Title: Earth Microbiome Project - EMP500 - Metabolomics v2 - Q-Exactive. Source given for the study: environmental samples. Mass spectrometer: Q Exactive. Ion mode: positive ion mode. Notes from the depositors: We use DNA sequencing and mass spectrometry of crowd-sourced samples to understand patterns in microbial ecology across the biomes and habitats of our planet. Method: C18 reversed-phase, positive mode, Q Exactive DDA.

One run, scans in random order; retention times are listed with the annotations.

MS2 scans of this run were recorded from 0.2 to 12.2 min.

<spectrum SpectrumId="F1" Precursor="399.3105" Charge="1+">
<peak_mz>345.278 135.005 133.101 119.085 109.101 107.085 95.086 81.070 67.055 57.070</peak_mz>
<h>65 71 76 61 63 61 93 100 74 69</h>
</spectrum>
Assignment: Best ion formula, uncertain: C23H43O5+. This ion alone may not settle the call. Estimated probability 0.66. Eluted at 4.58 min.
Peak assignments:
m/z 345.278 C23H37O2+ (loss of 3 H2O)
m/z 119.085 C9H11+
m/z 109.101 C8H13+
m/z 107.085 C8H11+
m/z 95.086 C7H11+
m/z 81.070 C6H9+
m/z 67.055 C5H7+
m/z 57.070 C4H9+

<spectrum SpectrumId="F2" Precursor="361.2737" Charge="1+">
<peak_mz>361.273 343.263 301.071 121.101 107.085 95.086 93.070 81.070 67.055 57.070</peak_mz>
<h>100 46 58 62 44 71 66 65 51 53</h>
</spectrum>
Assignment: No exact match. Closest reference: FA 20:4;O ([M+H-H2O]+ 303.2319), shifted by +58.0419 (+C3H6O). Ion formula C23H37O3+. The formula is firmer than the structure. Eluted at 4.63 min.
Peak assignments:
m/z 361.273 C23H37O3+ (precursor)
m/z 343.263 C23H35O2+ (loss of H2O)
m/z 107.085 C8H11+
m/z 95.086 C7H11+
m/z 93.070 C7H9+
m/z 81.070 C6H9+
m/z 67.055 C5H7+
m/z 57.070 C4H9+

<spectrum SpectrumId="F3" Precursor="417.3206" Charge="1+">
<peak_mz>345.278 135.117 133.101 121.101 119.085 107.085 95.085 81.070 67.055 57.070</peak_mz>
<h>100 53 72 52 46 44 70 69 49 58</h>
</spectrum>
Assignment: Best ion formula, uncertain: C23H45O6+. Estimated probability 0.63. Eluted at 4.36 min.
Peak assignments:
m/z 345.278 C23H37O2+ (loss of H8O4)
m/z 119.085 C9H11+
m/z 107.085 C8H11+
m/z 95.085 C7H11+
m/z 81.070 C6H9+
m/z 67.055 C5H7+
m/z 57.070 C4H9+

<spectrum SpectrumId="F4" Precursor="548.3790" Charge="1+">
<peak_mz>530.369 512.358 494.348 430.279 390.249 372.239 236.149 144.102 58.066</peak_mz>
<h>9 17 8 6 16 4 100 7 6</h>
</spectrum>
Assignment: C28H54NO9+; most likely C28H53NO9 as [M+H]+. No structure assigned. Estimated probability 0.96. Eluted at 3.88 min.
Peak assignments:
m/z 530.369 C28H52NO8+ (loss of H2O)
m/z 512.358 C28H50NO7+ (loss of 2 H2O)
m/z 494.348 C28H48NO6+ (loss of 3 H2O)
m/z 430.279 C22H40NO7+ (loss of C6H14O2)
m/z 390.249 C19H36NO7+ (loss of C9H18O2)
m/z 372.239 C19H34NO6+ (loss of C9H20O3)
m/z 236.149 C10H22NO5+
m/z 144.102 C7H14NO2+
m/z 58.066 C3H8N+

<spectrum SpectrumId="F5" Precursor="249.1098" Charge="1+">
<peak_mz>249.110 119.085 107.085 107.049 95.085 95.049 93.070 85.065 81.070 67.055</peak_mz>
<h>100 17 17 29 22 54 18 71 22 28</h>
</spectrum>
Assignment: Ion formula C12H18NaO4+; adduct and structure open. This ion alone may not settle the call. Estimated probability 0.97. Eluted at 3.93 min.
Peak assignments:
m/z 249.110 C12H18NaO4+ (precursor)
m/z 119.085 C9H11+ (loss of C3H7NaO4)
m/z 107.085 C8H11+ (loss of C4H7NaO4)
m/z 107.049 C7H7O+ (loss of C5H11NaO3)
m/z 95.085 C7H11+ (loss of C5H7NaO4)
m/z 95.049 C6H7O+ (loss of C6H11NaO3)
m/z 93.070 C7H9+ (loss of C5H9NaO4)
m/z 85.065 C5H9O+ (loss of C7H9NaO3)
m/z 81.070 C6H9+ (loss of C6H9NaO4)
m/z 67.055 C5H7+ (loss of C7H11NaO4)

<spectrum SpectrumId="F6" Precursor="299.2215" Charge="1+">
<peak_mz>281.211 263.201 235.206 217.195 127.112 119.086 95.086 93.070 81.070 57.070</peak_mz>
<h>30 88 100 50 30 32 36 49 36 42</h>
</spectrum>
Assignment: Ion formula C17H31O4+; adduct and structure open. Estimated probability 1.00. Eluted at 3.95 min.
Peak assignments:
m/z 281.211 C17H29O3+ (loss of H2O)
m/z 263.201 C17H27O2+ (loss of 2 H2O)
m/z 235.206 C16H27O+ (loss of CH2O2 + H2O)
m/z 217.195 C16H25+ (loss of CH6O4)
m/z 127.112 C8H15O+ (loss of C9H16O3)
m/z 119.086 C9H11+ (loss of C8H20O4)
m/z 95.086 C7H11+
m/z 93.070 C7H9+
m/z 81.070 C6H9+
m/z 57.070 C4H9+

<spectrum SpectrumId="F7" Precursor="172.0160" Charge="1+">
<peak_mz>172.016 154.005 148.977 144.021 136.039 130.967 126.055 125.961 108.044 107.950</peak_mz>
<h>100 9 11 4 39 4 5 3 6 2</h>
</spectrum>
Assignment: C7H7ClNO2+; most likely C7H6ClNO2 as [M+H]+. No structure assigned. Estimated probability 0.95. Eluted at 2.86 min.
Peak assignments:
m/z 172.016 C7H7ClNO2+ (precursor)
m/z 154.005 C7H5ClNO+ (loss of H2O)
m/z 144.021 C6H7ClNO+ (loss of CO)
m/z 136.039 C7H6NO2+ (loss of HCl)
m/z 108.044 C6H6NO+ (loss of CHClO)

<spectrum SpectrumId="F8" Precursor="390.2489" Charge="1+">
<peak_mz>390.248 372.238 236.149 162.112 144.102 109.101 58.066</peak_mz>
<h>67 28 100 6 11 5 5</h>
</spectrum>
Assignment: Best ion formula, uncertain: C19H36NO7+. This ion alone may not settle the call. Estimated probability 0.58. Eluted at 2.90 min.
Peak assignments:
m/z 390.248 C19H36NO7+ (precursor)
m/z 372.238 C19H34NO6+ (loss of H2O)
m/z 236.149 C10H22NO5+ (loss of C9H14O2)
m/z 162.112 C7H16NO3+
m/z 144.102 C7H14NO2+
m/z 109.101 C8H13+
m/z 58.066 C3H8N+

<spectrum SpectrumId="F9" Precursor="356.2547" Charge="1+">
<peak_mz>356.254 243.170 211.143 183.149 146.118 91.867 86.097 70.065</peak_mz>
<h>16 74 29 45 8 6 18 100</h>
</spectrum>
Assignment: C18H34N3O4+; most likely C18H33N3O4 as [M+H]+. No structure assigned. Estimated probability 0.99. Eluted at 3.39 min.
Peak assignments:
m/z 356.254 C18H34N3O4+ (precursor)
m/z 243.170 C12H23N2O3+ (loss of C6H11NO)
m/z 211.143 C11H19N2O2+ (loss of C7H15NO2)
m/z 183.149 C10H19N2O+ (loss of C8H15NO3)
m/z 146.118 C7H16NO2+
m/z 86.097 C5H12N+
m/z 70.065 C4H8N+

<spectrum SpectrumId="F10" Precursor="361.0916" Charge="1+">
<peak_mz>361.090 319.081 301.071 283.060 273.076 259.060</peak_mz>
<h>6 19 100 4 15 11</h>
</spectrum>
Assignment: Ion formula C18H17O8+; adduct and structure open. Estimated probability 1.00. Eluted at 4.40 min.
Peak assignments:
m/z 361.090 C18H17O8+ (precursor)
m/z 319.081 C16H15O7+ (loss of C2H2O)
m/z 301.071 C16H13O6+ (loss of C2H4O2)
m/z 283.060 C16H11O5+ (loss of C2H6O3)
m/z 273.076 C15H13O5+ (loss of C3H4O3)
m/z 259.060 C14H11O5+ (loss of C4H6O3)

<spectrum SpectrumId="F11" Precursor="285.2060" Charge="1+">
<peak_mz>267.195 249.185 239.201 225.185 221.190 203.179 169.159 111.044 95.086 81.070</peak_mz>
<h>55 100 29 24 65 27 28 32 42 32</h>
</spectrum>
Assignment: Level 3: related to the [M+H]+ ion of Nephrosteranic acid, CCCCCCCCCCCC1OC(=O)C(C)C1C(=O)O, with -CH2 (-14.0157 Da). So [M+H]+ of C16H28O4. The link is tentative. Eluted at 3.86 min.
Peak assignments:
m/z 267.195 C16H27O3+ (loss of H2O)
m/z 249.185 C16H25O2+ (loss of 2 H2O)
m/z 221.190 C15H25O+ (loss of CH2O2 + H2O)
m/z 203.179 C15H23+ (loss of CH6O4)
m/z 111.044 C6H7O2+ (loss of C10H22O2)
m/z 95.086 C7H11+ (loss of C9H18O4)
m/z 81.070 C6H9+

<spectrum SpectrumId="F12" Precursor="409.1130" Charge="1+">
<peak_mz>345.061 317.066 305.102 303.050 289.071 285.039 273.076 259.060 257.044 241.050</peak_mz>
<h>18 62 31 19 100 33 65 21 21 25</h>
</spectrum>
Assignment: C19H21O10+; most likely C19H20O10 as [M+H]+. No structure assigned. Estimated probability 0.95. Eluted at 3.51 min.
Peak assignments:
m/z 345.061 C17H13O8+ (loss of C2H8O2)
m/z 317.066 C16H13O7+ (loss of C3H8O3)
m/z 305.102 C16H17O6+ (loss of C3H4O4)
m/z 303.050 C15H11O7+ (loss of C4H10O3)
m/z 289.071 C15H13O6+ (loss of C4H8O4)
m/z 273.076 C15H13O5+ (loss of C4H8O5)
m/z 259.060 C14H11O5+ (loss of C5H10O5)
m/z 257.044 C14H9O5+ (loss of C5H12O5)
m/z 241.050 C14H9O4+ (loss of C5H12O6)

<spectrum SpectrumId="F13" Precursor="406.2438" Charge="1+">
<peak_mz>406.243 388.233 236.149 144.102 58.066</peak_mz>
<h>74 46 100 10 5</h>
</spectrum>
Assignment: C19H36NO8+; most likely C19H35NO8 as [M+H]+. No structure assigned. Likely class: Fatty Acyls. Estimated probability 0.97. Eluted at 2.87 min.
Peak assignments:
m/z 406.243 C19H36NO8+ (precursor)
m/z 388.233 C19H34NO7+ (loss of H2O)
m/z 236.149 C10H22NO5+ (loss of C9H14O3)
m/z 144.102 C7H14NO2+
m/z 58.066 C3H8N+

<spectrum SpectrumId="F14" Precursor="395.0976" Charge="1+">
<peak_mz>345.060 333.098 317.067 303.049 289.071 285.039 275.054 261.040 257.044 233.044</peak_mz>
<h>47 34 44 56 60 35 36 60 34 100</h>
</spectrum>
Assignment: C18H19O10+; most likely C18H18O10 as [M+H]+. No structure assigned. Estimated probability 0.94. Eluted at 3.28 min.
Peak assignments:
m/z 345.060 C17H13O8+ (loss of CH6O2)
m/z 333.098 C17H17O7+ (loss of CH2O3)
m/z 303.049 C15H11O7+ (loss of C3H8O3)
m/z 289.071 C15H13O6+ (loss of C3H6O4)
m/z 285.039 C15H9O6+ (loss of C3H10O4)
m/z 275.054 C14H11O6+ (loss of C4H8O4)
m/z 261.040 C13H9O6+ (loss of C5H10O4)
m/z 257.044 C14H9O5+ (loss of C4H10O5)
m/z 233.044 C12H9O5+ (loss of C6H10O5)

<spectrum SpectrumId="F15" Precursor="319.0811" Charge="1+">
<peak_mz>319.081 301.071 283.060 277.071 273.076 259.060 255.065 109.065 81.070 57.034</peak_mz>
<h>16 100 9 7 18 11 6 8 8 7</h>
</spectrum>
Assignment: Ion formula C16H15O7+; adduct and structure open. Estimated probability 1.00. Eluted at 4.39 min.
Peak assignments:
m/z 319.081 C16H15O7+ (precursor)
m/z 301.071 C16H13O6+ (loss of H2O)
m/z 283.060 C16H11O5+ (loss of 2 H2O)
m/z 277.071 C14H13O6+ (loss of C2H2O)
m/z 273.076 C15H13O5+ (loss of CH2O2)
m/z 259.060 C14H11O5+ (loss of C2H4O2)
m/z 255.065 C15H11O4+ (loss of CH2O2 + H2O)
m/z 109.065 C7H9O+
m/z 81.070 C6H9+
m/z 57.034 C3H5O+

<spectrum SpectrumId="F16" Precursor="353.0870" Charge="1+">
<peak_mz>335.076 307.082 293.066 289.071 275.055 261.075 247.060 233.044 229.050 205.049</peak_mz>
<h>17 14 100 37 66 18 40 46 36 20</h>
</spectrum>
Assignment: C16H17O9+; most likely C16H16O9 as [M+H]+. No structure assigned. Estimated probability 0.93. Eluted at 2.87 min.
Peak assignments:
m/z 335.076 C16H15O8+ (loss of H2O)
m/z 293.066 C14H13O7+ (loss of C2H4O2)
m/z 289.071 C15H13O6+ (loss of CH2O2 + H2O)
m/z 275.055 C14H11O6+ (loss of C2H6O3)
m/z 261.075 C14H13O5+ (loss of C2H4O4)
m/z 247.060 C13H11O5+ (loss of C3H6O4)
m/z 233.044 C12H9O5+ (loss of C4H8O4)
m/z 229.050 C13H9O4+ (loss of C3H8O5)
m/z 205.049 C11H9O4+ (loss of C5H8O5)

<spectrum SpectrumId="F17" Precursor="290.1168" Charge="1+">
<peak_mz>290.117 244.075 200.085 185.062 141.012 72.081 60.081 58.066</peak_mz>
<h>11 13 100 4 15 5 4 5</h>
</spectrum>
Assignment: Best ion formula, uncertain: C11H20N3O4S+. This ion alone may not settle the call. Estimated probability 0.74. Eluted at 0.42 min.
Peak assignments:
m/z 290.117 C11H20N3O4S+ (precursor)
m/z 244.075 C9H14N3O3S+ (loss of C2H6O)
m/z 200.085 C8H14N3OS+ (loss of C3H6O3)
m/z 141.012 C5H5N2OS+ (loss of C6H15NO3)
m/z 72.081 C4H10N+
m/z 60.081 C3H10N+
m/z 58.066 C3H8N+

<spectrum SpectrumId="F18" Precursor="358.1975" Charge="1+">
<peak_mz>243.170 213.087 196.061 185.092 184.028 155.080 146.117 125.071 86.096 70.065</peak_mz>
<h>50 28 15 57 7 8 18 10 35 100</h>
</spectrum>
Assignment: C16H28N3O6+; most likely C16H27N3O6 as [M+H]+. No structure assigned. Likely class: Polypeptides. Estimated probability 0.99. Eluted at 2.57 min.
Ranked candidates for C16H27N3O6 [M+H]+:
COC(=O)C(CC(C)C)NC(=O)C1CCCN1C(=O)C(N)CC(=O)O (in silico) (11%)
CCC(C)C(NC(=O)C1CCCN1C(=O)C(N)CC(=O)O)C(=O)OC (in silico) (8%)
other (81%)
Peak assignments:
m/z 243.170 C12H23N2O3+ (loss of C4H5NO3)
m/z 213.087 C9H13N2O4+ (loss of C7H15NO2)
m/z 196.061 C9H10NO4+ (loss of C7H18N2O2)
m/z 185.092 C8H13N2O3+ (loss of C8H15NO3)
m/z 146.117 C7H16NO2+
m/z 125.071 C6H9N2O+
m/z 86.096 C5H12N+
m/z 70.065 C4H8N+

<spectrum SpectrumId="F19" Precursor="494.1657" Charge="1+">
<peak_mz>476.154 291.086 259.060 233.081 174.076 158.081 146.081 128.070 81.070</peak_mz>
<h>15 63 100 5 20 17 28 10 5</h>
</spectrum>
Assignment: Best ion formula, uncertain: C23H28NO11+. Estimated probability 0.79. Eluted at 3.96 min.
Peak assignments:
m/z 476.154 C23H26NO10+ (loss of H2O)
m/z 291.086 C15H15O6+
m/z 259.060 C14H11O5+
m/z 233.081 C13H13O4+
m/z 174.076 C7H12NO4+
m/z 158.081 C7H12NO3+
m/z 146.081 C6H12NO3+
m/z 128.070 C6H10NO2+
m/z 81.070 C6H9+

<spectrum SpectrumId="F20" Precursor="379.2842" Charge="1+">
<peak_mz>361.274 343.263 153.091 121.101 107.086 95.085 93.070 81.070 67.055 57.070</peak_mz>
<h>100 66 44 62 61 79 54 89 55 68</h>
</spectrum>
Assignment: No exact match. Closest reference: FA 18:2;O3 ([M+H-H2O]+ 311.2217), shifted by +68.0626 (+C5H8). Ion formula C23H39O4+. Treat the relationship as a lead only. Eluted at 4.50 min.
Peak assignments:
m/z 361.274 C23H37O3+ (loss of H2O)
m/z 343.263 C23H35O2+ (loss of 2 H2O)
m/z 107.086 C8H11+
m/z 95.085 C7H11+
m/z 93.070 C7H9+
m/z 81.070 C6H9+
m/z 67.055 C5H7+

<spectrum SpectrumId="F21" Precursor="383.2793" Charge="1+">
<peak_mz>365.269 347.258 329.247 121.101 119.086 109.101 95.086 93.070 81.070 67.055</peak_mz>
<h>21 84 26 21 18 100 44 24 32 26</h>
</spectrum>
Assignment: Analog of Isomuronic acid (CC(=O)CCCCCCCCCCCCCC1OC(=O)C(C)=C1C(=O)O); mass difference +16.0313, +CH4. That gives C22H38O5 ([M+H]+). Treat the relationship as a lead only. Eluted at 3.83 min.
Peak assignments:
m/z 365.269 C22H37O4+ (loss of H2O)
m/z 347.258 C22H35O3+ (loss of 2 H2O)
m/z 329.247 C22H33O2+ (loss of 3 H2O)
m/z 119.086 C9H11+
m/z 109.101 C8H13+
m/z 95.086 C7H11+
m/z 93.070 C7H9+
m/z 81.070 C6H9+
m/z 67.055 C5H7+

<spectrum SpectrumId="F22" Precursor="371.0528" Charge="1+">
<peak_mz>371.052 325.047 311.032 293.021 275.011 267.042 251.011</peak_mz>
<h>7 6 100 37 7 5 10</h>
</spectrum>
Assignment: C16H16ClO8+; most likely C16H15ClO8 as [M+H]+. No structure assigned. Estimated probability 0.92. Eluted at 3.74 min.
Peak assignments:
m/z 371.052 C16H16ClO8+ (precursor)
m/z 325.047 C15H14ClO6+ (loss of CH2O2)
m/z 311.032 C14H12ClO6+ (loss of C2H4O2)
m/z 293.021 C14H10ClO5+ (loss of C2H6O3)
m/z 275.011 C14H8ClO4+ (loss of C2H8O4)
m/z 267.042 C13H12ClO4+ (loss of C3H4O4)
m/z 251.011 C12H8ClO4+ (loss of C4H8O4)

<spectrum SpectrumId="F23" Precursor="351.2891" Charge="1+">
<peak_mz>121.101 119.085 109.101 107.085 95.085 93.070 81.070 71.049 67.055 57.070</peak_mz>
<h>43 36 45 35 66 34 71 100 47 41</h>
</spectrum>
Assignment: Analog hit: FA 20:3 | [M+H]+ | delta +44.0262 | +C2H4O. Formula C22H38O3, [M+H]+. The link is tentative. Eluted at 4.32 min.
Peak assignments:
m/z 119.085 C9H11+
m/z 109.101 C8H13+
m/z 107.085 C8H11+
m/z 95.085 C7H11+
m/z 93.070 C7H9+
m/z 81.070 C6H9+
m/z 67.055 C5H7+
m/z 57.070 C4H9+

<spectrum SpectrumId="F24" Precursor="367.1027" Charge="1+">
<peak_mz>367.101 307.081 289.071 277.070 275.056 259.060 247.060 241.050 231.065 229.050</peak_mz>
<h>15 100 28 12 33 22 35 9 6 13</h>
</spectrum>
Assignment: C17H19O9+; most likely C17H18O9 as [M+H]+. No structure assigned. Estimated probability 0.83. Eluted at 3.14 min.
Peak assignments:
m/z 367.101 C17H19O9+ (precursor)
m/z 307.081 C15H15O7+ (loss of C2H4O2)
m/z 289.071 C15H13O6+ (loss of C2H6O3)
m/z 277.070 C14H13O6+ (loss of C3H6O3)
m/z 275.056 C14H11O6+ (loss of C3H8O3)
m/z 259.060 C14H11O5+ (loss of C3H8O4)
m/z 247.060 C13H11O5+ (loss of C4H8O4)
m/z 241.050 C14H9O4+ (loss of C3H10O5)
m/z 231.065 C13H11O4+ (loss of C4H8O5)
m/z 229.050 C13H9O4+ (loss of C4H10O5)

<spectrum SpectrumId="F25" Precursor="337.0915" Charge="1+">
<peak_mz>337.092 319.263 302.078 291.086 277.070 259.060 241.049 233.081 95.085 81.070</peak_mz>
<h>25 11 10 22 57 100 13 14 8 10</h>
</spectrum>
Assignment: Ion formula C16H17O8+; adduct and structure open. Estimated probability 1.00. Eluted at 4.61 min.
Peak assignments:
m/z 337.092 C16H17O8+ (precursor)
m/z 291.086 C15H15O6+ (loss of CH2O2)
m/z 277.070 C14H13O6+ (loss of C2H4O2)
m/z 259.060 C14H11O5+ (loss of C2H6O3)
m/z 241.049 C14H9O4+ (loss of C2H8O4)
m/z 233.081 C13H13O4+ (loss of C3H4O4)
m/z 95.085 C7H11+
m/z 81.070 C6H9+

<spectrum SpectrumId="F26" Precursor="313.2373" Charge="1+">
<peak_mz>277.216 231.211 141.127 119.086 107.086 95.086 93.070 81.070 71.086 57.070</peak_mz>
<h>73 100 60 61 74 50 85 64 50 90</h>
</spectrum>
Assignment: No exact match. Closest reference: Nephromopsic acid, CCCCCCCCCCCCCC1OC(=O)C(C)C1C(=O)O ([M+H]+ 327.2530), shifted by -14.0157 (-CH2). Likely C18H32O4, observed as [M+H]+. The link is tentative. Eluted at 4.10 min.
Peak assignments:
m/z 277.216 C18H29O2+ (loss of 2 H2O)
m/z 231.211 C17H27+ (loss of CH6O4)
m/z 119.086 C9H11+ (loss of C9H22O4)
m/z 107.086 C8H11+
m/z 95.086 C7H11+
m/z 93.070 C7H9+
m/z 81.070 C6H9+
m/z 71.086 C5H11+
m/z 57.070 C4H9+

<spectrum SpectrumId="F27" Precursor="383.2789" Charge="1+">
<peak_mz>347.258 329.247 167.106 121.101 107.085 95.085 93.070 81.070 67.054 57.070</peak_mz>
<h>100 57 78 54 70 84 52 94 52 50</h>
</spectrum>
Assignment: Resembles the [M+H]+ spectrum of Protolichesterinic acid (C=C1C(=O)OC(CCCCCCCCCCCCC)C1C(=O)O, m/z 325.2373); the precursor differs by +C3H6O. Formula C22H38O5, [M+H]+. Treat the relationship as a lead only. Eluted at 4.41 min.
Peak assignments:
m/z 347.258 C22H35O3+ (loss of 2 H2O)
m/z 329.247 C22H33O2+ (loss of 3 H2O)
m/z 167.106 C10H15O2+
m/z 107.085 C8H11+
m/z 95.085 C7H11+
m/z 93.070 C7H9+
m/z 81.070 C6H9+
m/z 67.054 C5H7+
m/z 57.070 C4H9+

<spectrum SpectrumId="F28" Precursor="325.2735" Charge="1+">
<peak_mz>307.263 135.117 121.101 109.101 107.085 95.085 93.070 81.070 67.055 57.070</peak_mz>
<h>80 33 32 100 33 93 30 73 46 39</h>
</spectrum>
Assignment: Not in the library, but it fragments like FA 18:3;O offset by +30.0470 = +C2H6. Likely C20H36O3, observed as [M+H]+. Treat the relationship as a lead only. Eluted at 4.60 min.
Peak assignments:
m/z 307.263 C20H35O2+ (loss of H2O)
m/z 109.101 C8H13+
m/z 107.085 C8H11+
m/z 95.085 C7H11+
m/z 93.070 C7H9+
m/z 81.070 C6H9+
m/z 67.055 C5H7+
m/z 57.070 C4H9+

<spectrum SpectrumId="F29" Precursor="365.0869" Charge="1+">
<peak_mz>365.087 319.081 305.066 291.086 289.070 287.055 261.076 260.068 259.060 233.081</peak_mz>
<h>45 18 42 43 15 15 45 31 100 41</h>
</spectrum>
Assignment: C17H17O9+; most likely C17H16O9 as [M+H]+. No structure assigned. Estimated probability 0.79. Eluted at 4.18 min.
Ranked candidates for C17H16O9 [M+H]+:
COC(=O)C1(O)C(=O)C=C(C)C12OC(=O)c1c(OC)cc(OC)c(O)c12 (in silico) (7%)
COC(=O)C1(O)C(=O)C=C2c3c(O)c(OC)cc(OC)c3C(=O)OC21C (in silico) (3%)
other (90%)
Peak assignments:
m/z 365.087 C17H17O9+ (precursor)
m/z 319.081 C16H15O7+ (loss of CH2O2)
m/z 305.066 C15H13O7+ (loss of C2H4O2)
m/z 291.086 C15H15O6+ (loss of C2H2O3)
m/z 289.070 C15H13O6+ (loss of C2H4O3)
m/z 287.055 C15H11O6+ (loss of C2H6O3)
m/z 261.076 C14H13O5+ (loss of C3H4O4)
m/z 260.068 C14H12O5+•
m/z 259.060 C14H11O5+ (loss of C3H6O4)
m/z 233.081 C13H13O4+ (loss of C4H4O5)

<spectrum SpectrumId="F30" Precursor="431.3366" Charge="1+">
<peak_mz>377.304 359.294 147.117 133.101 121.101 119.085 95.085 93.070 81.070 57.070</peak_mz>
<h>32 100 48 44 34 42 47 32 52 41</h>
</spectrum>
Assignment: C24H47O6+; most likely C24H46O6 as [M+H]+. No structure assigned. Estimated probability 0.97. Eluted at 4.57 min.
Peak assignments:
m/z 377.304 C24H41O3+ (loss of 3 H2O)
m/z 359.294 C24H39O2+ (loss of H8O4)
m/z 119.085 C9H11+
m/z 95.085 C7H11+
m/z 93.070 C7H9+
m/z 81.070 C6H9+
m/z 57.070 C4H9+

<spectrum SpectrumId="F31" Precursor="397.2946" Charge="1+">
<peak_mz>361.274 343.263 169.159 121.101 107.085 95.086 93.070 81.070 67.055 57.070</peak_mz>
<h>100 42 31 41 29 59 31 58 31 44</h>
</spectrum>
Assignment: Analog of FA 20:3;O2; mass difference +58.0419, +C3H6O. Likely C23H40O5, observed as [M+H]+. The formula is firmer than the structure. Eluted at 4.50 min.
Peak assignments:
m/z 361.274 C23H37O3+ (loss of 2 H2O)
m/z 169.159 C11H21O+
m/z 107.085 C8H11+
m/z 95.086 C7H11+
m/z 93.070 C7H9+
m/z 81.070 C6H9+
m/z 67.055 C5H7+
m/z 57.070 C4H9+

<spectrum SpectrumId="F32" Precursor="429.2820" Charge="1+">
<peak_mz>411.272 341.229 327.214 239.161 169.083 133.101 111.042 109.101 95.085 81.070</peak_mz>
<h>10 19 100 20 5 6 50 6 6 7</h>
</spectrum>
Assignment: Ion C19H37N6O5+; neutral C19H36N6O5, RDBE 5; structure open. Eluted at 4.52 min.
Peak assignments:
m/z 411.272 C19H35N6O4+ (loss of H2O)
m/z 341.229 C15H29N6O3+ (loss of C4H8O2)
m/z 327.214 C14H27N6O3+ (loss of C5H10O2)
m/z 239.161 C10H19N6O+ (loss of C9H18O4)
m/z 109.101 C8H13+
m/z 95.085 C7H11+
m/z 81.070 C6H9+
